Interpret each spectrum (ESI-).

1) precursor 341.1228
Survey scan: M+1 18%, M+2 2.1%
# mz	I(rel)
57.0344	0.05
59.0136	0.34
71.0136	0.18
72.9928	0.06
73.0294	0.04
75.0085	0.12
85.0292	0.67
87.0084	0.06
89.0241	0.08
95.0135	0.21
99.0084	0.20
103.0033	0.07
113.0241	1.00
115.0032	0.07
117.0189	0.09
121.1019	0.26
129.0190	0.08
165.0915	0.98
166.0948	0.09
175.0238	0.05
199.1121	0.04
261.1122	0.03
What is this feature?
C16H21O8-; most likely C16H22O8 as [M-H]-. No structure assigned. Retention 7.3 min. Energy setting: 35.
Fragment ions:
- 57.0344: C3H5O-
- 59.0136: C2H3O2-
- 71.0136: C3H3O2-
- 72.9928: C2HO3-
- 75.0085: C2H3O3-
- 85.0292: C4H5O2-
- 87.0084: C3H3O3-
- 89.0241: C3H5O3-
- 95.0135: C5H3O2-
- 99.0084: C4H3O3-
- 103.0033: C3H3O4-
- 113.0241: C5H5O3-
- 115.0032: C4H3O4-
- 117.0189: C4H5O4-
- 121.1019: C9H13-
- 129.0190: C5H5O4-
- 165.0915: C10H13O2-
- 175.0238: C6H7O6-

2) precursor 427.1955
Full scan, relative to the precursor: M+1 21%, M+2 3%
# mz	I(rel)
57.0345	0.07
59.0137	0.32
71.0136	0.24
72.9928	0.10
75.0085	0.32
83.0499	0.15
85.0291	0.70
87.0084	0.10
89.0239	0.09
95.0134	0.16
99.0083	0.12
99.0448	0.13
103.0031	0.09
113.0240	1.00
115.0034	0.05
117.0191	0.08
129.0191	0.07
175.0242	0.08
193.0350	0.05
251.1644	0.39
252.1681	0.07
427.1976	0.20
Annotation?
C21H31O9-; most likely C21H32O9 as [M-H]-. No structure assigned. Retention 7.3 min. Energy setting: 35.
Fragment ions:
- 57.0345: C3H5O-
- 59.0137: C2H3O2-
- 71.0136: C3H3O2-
- 72.9928: C2HO3-
- 75.0085: C2H3O3-
- 83.0499: C5H7O-
- 85.0291: C4H5O2-
- 87.0084: C3H3O3-
- 89.0239: C3H5O3-
- 95.0134: C5H3O2-
- 99.0083: C4H3O3-
- 99.0448: C5H7O2-
- 103.0031: C3H3O4-
- 113.0240: C5H5O3-
- 115.0034: C4H3O4-
- 117.0191: C4H5O4-
- 129.0191: C5H5O4-
- 175.0242: C6H7O6-
- 193.0350: C6H9O7-
- 251.1644: C15H23O3-
- 427.1976: C21H31O9- precursor

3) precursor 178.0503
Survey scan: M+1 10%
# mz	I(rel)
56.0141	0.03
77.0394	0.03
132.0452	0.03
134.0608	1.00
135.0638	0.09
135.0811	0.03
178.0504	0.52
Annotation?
Ion formula C9H8NO3-; adduct and structure open. Retention 7.3 min. Energy setting: 35.
Fragment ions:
- 134.0608: C8H8NO- (loss of CO2)
- 178.0504: C9H8NO3- precursor

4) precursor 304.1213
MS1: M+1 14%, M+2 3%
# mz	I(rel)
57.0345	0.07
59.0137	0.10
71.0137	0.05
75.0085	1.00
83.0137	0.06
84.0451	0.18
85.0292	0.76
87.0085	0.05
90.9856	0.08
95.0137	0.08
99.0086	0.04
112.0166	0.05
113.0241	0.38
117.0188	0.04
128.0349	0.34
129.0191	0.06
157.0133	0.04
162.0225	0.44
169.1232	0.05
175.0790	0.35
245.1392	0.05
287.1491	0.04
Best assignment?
Ion formula C13H22NO5S-; adduct and structure open. Retention 7.3 min. Energy setting: 35.
Fragment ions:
- 57.0345: C3H5O-
- 59.0137: C2H3O2-
- 71.0137: C3H3O2-
- 75.0085: C2H3O3-
- 83.0137: C4H3O2-
- 84.0451: C4H6NO-
- 85.0292: C4H5O2-
- 87.0085: C3H3O3-
- 90.9856: C2H3O2S-
- 95.0137: C5H3O2-
- 99.0086: C4H3O3-
- 113.0241: C5H5O3-
- 128.0349: C5H6NO3-
- 129.0191: C5H5O4-
- 157.0133: C6H5O5-
- 162.0225: C5H8NO3S-
- 169.1232: C10H17O2-
- 175.0790: C8H15O2S-
- 245.1392: C12H21O5- (loss of CHNS)

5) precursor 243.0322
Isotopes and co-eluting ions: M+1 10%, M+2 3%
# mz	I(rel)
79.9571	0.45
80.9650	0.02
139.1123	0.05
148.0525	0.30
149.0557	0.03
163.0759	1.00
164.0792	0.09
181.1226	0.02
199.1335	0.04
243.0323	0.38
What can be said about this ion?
Ion formula C10H11O5S-; adduct and structure open. Likely class: Organic sulfuric acids and derivatives. Retention 7.3 min. Energy setting: 35.
Fragment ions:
- 148.0525: C9H8O2-•
- 163.0759: C10H11O2- (loss of SO3)
- 243.0323: C10H11O5S- precursor

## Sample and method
Acquired on: Thermo Orbitrap Exploris 480
Run type: pooled QC
This injection: material: Urine; sample source: Solvent Mixture; chromatography: Reversed phase; ACQUITY UPLC HSS C18 (100 x 2.1mm,1.8um)
Data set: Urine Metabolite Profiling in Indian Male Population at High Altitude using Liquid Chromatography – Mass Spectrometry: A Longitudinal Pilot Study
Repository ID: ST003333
